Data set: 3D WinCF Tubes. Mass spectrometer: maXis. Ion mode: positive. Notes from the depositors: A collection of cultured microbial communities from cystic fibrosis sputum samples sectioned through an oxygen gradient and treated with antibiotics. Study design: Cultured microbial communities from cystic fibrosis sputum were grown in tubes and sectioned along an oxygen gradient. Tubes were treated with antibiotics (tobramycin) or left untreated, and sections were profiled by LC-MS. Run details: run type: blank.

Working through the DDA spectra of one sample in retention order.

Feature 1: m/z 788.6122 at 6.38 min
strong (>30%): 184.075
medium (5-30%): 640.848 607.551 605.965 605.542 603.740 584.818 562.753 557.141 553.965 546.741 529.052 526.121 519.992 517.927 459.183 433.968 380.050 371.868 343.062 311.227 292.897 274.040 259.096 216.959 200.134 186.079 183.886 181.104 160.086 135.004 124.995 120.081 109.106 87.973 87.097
[M+H]+ of PC 36:1, C44H86NO8P (rule-based lipid annotation).

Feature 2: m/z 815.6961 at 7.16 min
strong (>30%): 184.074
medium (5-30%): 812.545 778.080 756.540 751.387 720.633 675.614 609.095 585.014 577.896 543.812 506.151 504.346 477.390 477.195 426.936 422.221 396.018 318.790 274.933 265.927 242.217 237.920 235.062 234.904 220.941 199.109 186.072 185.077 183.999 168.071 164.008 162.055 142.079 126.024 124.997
SM 42:1;O2, C47H95N2O6P, [M+H]+; sphingomyelin by its class-specific fragments. Sum composition; the individual chains are not resolved.

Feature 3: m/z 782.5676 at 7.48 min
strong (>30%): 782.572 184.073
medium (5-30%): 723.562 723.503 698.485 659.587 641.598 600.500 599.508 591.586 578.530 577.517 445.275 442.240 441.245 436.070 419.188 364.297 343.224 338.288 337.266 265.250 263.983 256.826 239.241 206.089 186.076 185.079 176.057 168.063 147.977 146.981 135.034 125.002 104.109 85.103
[M+H]+ of PC 36:4, C44H80NO8P.

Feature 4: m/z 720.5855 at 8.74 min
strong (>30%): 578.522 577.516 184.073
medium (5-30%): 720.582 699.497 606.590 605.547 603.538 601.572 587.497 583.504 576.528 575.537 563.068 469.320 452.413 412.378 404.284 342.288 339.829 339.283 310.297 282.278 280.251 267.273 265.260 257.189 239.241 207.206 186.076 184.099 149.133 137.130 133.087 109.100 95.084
Lipid: PC O-32:0 (C40H82NO7P, [M+H]+). Sum composition; the individual chains are not resolved.

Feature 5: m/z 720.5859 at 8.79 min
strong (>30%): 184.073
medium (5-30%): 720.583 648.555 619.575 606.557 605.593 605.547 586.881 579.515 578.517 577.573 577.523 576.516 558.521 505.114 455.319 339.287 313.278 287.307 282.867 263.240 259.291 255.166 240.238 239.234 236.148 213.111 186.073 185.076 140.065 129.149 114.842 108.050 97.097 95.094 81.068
Lipid: PC O-32:0 (C40H82NO7P, [M+H]+).

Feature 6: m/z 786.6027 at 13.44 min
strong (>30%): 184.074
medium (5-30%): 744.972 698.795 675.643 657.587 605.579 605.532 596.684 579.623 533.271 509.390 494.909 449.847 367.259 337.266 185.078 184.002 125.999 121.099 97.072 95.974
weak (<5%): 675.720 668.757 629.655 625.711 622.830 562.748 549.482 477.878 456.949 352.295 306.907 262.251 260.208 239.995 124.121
phosphatidylcholine; PC 36:2; C44H84NO8P; [M+H]+.
